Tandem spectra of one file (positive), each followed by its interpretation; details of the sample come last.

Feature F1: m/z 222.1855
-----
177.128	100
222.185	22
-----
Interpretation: Composition C14H24NO+; not identified further. tR 6.2 min.
Assigned peaks: 222.185 precursor | 177.128 C12H17O+ (loss of C2H7N)

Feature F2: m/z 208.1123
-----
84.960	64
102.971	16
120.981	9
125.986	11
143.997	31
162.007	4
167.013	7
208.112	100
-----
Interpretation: Not annotated. tR 6.2 min.

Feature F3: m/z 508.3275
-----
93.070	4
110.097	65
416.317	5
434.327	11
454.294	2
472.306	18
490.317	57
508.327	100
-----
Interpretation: Composition C28H46NO7+; not identified further. tR 6.3 min.
Assigned peaks: 508.327 precursor | 490.317 C28H44NO6+ (loss of H2O) | 472.306 C28H42NO5+ (loss of 2 H2O) | 434.327 C26H44NO4+ (loss of C2H2O3) | 416.317 C26H42NO3+ (loss of C2H4O4) | 110.097 C7H12N+ | 93.070 C7H9+

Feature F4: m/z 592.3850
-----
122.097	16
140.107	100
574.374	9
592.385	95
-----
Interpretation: Composition C33H54NO8+; not identified further. tR 6.3 min.
Assigned peaks: 592.385 precursor | 574.374 C33H52NO7+ (loss of H2O) | 140.107 C8H14NO+ | 122.097 C8H12N+

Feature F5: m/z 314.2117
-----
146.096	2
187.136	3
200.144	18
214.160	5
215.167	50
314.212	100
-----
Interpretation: Formula only (level 4): C20H27NO2, [M+H]+. tR 6.5 min.
Assigned peaks: 314.212 precursor | 215.167 C15H21N+• | 214.160 C15H20N+ | 200.144 C14H18N+ | 146.096 C10H12N+

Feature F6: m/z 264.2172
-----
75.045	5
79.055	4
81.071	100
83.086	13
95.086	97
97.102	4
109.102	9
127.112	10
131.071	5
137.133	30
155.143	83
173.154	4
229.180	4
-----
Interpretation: Ion C13H30NO4+, likely [M+NH4]+ of C13H26O4; structure open. tR 6.8 min.
Assigned peaks: 155.143 C10H19O+ | 137.133 C10H17+ | 131.071 C6H11O3+ | 127.112 C8H15O+ | 109.102 C8H13+ | 95.086 C7H11+ | 83.086 C6H11+ | 81.071 C6H9+ | 75.045 C3H7O2+

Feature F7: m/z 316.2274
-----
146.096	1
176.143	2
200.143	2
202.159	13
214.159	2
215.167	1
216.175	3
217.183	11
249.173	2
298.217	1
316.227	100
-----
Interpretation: Composition C20H30NO2+; not identified further. tR 6.8 min.
Assigned peaks: 316.227 precursor | 298.217 C20H28NO+ (loss of H2O) | 249.173 C15H23NO2+• | 217.183 C15H23N+• | 216.175 C15H22N+ | 215.167 C15H21N+• | 214.159 C15H20N+ | 202.159 C14H20N+ | 200.143 C14H18N+ | 176.143 C12H18N+ | 146.096 C10H12N+

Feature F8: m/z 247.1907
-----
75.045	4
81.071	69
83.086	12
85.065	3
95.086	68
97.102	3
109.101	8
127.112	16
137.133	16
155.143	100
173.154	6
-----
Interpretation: Ion C13H27O4+, likely [M+H]+ of C13H26O4; structure open. tR 6.8 min.
Assigned peaks: 173.154 C10H21O2+ (loss of C3H6O2) | 155.143 C10H19O+ (loss of C3H8O3) | 137.133 C10H17+ | 127.112 C8H15O+ | 109.101 C8H13+ | 95.086 C7H11+ | 83.086 C6H11+ | 81.071 C6H9+

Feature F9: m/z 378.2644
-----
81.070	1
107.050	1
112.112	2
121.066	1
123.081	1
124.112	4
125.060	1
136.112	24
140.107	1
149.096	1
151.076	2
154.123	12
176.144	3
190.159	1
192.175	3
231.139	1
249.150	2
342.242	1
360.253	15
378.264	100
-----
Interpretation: Best ion formula, uncertain: C22H36NO4+. tR 7.0 min.
Assigned peaks: 378.264 precursor | 360.253 C22H34NO3+ (loss of H2O) | 249.150 C15H21O3+ | 192.175 C13H22N+ | 190.159 C13H20N+ | 176.144 C12H18N+ | 154.123 C9H16NO+ | 151.076 C9H11O2+ | 136.112 C9H14N+ | 125.060 C7H9O2+ | 124.112 C8H14N+ | 123.081 C8H11O+ | 112.112 C7H14N+ | 81.070 C6H9+

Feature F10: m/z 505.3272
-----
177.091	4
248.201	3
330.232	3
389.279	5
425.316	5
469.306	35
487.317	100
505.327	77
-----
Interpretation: Composition C28H45N2O6+; not identified further. tR 7.3 min.
Assigned peaks: 505.327 precursor | 487.317 C28H43N2O5+ (loss of H2O) | 469.306 C28H41N2O4+ (loss of 2 H2O) | 425.316 C27H41N2O2+ (loss of CH4O4)

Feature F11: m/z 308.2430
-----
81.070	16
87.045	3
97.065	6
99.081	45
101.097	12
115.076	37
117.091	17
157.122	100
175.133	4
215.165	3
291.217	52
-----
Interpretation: Ion C15H34NO5+, likely [M+NH4]+ of C15H30O5; structure open. tR 7.3 min.
Assigned peaks: 291.217 C15H31O5+ (loss of NH3) | 175.133 C9H19O3+ | 157.122 C9H17O2+ | 117.091 C6H13O2+ | 115.076 C6H11O2+ | 101.097 C6H13O+ | 99.081 C6H11O+ | 97.065 C6H9O+ | 81.070 C6H9+

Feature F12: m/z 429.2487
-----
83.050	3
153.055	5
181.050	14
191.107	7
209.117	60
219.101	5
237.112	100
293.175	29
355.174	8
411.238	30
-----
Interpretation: Composition C22H37O8+; not identified further. tR 8.2 min.
Assigned peaks: 411.238 C22H35O7+ (loss of H2O) | 293.175 C17H25O4+ | 237.112 C13H17O4+ | 219.101 C13H15O3+ | 209.117 C12H17O3+ | 191.107 C12H15O2+ | 181.050 C9H9O4+ | 153.055 C8H9O3+

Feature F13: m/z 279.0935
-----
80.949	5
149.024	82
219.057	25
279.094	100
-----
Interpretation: Not annotated. tR 8.4 min.

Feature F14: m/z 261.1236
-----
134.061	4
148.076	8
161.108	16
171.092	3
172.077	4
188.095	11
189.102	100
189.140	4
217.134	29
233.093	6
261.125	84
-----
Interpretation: Ion C14H17N2O3+, likely [M+H]+ of C14H16N2O3; structure open. Class: Azoles. tR 8.5 min.
Assigned peaks: 261.125 precursor | 233.093 C12H13N2O3+ (loss of C2H4) | 217.134 C13H17N2O+ (loss of CO2) | 189.102 C11H13N2O+ (loss of C3H4O2) | 188.095 C11H12N2O+• | 172.077 C11H10NO+ (loss of C3H7NO2) | 161.108 C10H13N2+ | 148.076 C9H10NO+

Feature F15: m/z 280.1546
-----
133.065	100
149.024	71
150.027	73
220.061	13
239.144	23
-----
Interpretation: Composition C15H22NO4+; not identified further. tR 8.8 min.
Assigned peaks: 149.024 C8H5O3+ | 133.065 C9H9O+

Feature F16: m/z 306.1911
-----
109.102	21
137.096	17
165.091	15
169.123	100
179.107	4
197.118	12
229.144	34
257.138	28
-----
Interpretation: Composition C14H28NO6+; not identified further. Class: Fatty Acyls. tR 8.8 min.
Assigned peaks: 257.138 C13H21O5+ (loss of CH7NO) | 229.144 C12H21O4+ (loss of C2H7NO2) | 197.118 C11H17O3+ | 179.107 C11H15O2+ | 169.123 C10H17O2+ | 165.091 C10H13O2+ | 137.096 C9H13O+ | 109.102 C8H13+

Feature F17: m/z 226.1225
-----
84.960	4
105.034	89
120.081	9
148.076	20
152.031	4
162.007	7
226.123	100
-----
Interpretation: Ion C15H16NO+, likely [M+H]+ of C15H15NO; structure open. Class: Benzene and substituted derivatives. tR 8.9 min.
Assigned peaks: 226.123 precursor | 148.076 C9H10NO+ (loss of C6H6) | 120.081 C8H10N+ | 105.034 C7H5O+

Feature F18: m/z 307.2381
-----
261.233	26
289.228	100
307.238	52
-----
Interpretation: Composition C18H31N2O2+; not identified further. tR 9.0 min.
Assigned peaks: 307.238 precursor | 289.228 C18H29N2O+ (loss of H2O) | 261.233 C17H29N2+ (loss of CH2O2)

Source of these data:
Source given for the study: environmental samples
Mass spectrometer: Q Exactive
Study design: Marine dissolved organic matter from surface seawater at a pier was analysed by two-dimensional LC-MS/MS. Fractions from the first-dimension separation and pooled samples were measured, with blanks for background.
Sample metadata: method: acidic mobile phase; material: seawater dissolved organic matter; setting: surface seawater, pier
Study: 2D-DOM I
Accession: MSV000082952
